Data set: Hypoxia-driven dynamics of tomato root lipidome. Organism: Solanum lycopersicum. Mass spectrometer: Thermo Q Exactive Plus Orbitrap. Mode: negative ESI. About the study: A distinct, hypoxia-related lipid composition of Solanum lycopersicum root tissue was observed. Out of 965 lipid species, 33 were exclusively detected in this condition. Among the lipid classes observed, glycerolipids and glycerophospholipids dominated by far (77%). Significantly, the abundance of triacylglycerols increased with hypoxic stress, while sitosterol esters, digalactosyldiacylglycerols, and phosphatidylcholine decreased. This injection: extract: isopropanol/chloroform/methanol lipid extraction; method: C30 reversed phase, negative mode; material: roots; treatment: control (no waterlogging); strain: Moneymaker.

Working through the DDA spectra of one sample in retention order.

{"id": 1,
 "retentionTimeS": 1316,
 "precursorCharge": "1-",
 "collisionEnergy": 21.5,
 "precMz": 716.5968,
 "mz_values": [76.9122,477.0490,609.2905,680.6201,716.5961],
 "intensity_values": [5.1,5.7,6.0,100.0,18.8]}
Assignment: Lipid Cer 42:1;O4 (C42H83NO5, [M+Cl]-); chains and positions are not fixed. Another ion of the same compound would help confirm this. Confidence 0.90.
Assigned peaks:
  m/z 680.6201 C42H82NO5-
  m/z 716.5961 C42H83ClNO5- precursor

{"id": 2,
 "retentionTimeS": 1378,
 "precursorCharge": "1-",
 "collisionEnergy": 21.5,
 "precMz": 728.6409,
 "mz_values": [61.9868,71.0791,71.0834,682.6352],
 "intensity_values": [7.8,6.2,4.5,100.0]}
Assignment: Composition C43H86NO7-; not identified further. Confidence 0.99.
Assigned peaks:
  m/z 682.6352 C42H84NO5-

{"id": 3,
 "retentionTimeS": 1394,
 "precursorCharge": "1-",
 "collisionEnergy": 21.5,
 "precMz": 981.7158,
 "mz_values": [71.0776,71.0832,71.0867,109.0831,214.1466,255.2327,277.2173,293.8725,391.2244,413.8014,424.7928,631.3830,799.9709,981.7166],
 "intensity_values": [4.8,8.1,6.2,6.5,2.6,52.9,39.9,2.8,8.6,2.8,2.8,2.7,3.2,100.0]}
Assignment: C56H102O11P-; most likely C56H103O11P as [M-H]-. No structure assigned. Likely class: Glycerophospholipids. Confidence 0.93.
Assigned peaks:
  m/z 71.0867 C5H11-
  m/z 255.2327 C16H31O2-
  m/z 277.2173 C18H29O2-
  m/z 391.2244 C19H36O6P-
  m/z 981.7166 C56H102O11P- precursor
Structure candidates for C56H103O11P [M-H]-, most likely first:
  CCC=CCC=CCC=CCCCCCCCC(=O)OCC(COP(=O)(O)OCC(CO)OC(=O)CCCCCCCCCCCCCCC)OC(=O)CCCCCCCCCCCCCCC, p=0.13
  CCC=CCC=CCC=CCCCCCCCC(=O)OC(COC(=O)CCCCCCCCCCCCCCC)COP(=O)(O)OCC(CO)OC(=O)CCCCCCCCCCCCCCC, p=0.12
  other, p=0.75

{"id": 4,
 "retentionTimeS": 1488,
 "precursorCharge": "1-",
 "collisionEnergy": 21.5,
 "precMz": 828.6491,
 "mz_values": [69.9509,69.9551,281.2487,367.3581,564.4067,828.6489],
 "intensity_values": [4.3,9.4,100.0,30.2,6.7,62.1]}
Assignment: phosphatidylethanolamine; PE 18:1_24:0; C47H92NO8P; [M-H]-.
Assigned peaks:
  m/z 281.2487 C18H33O2-
  m/z 367.3581 C24H47O2-
  m/z 828.6489 C47H91NO8P- precursor
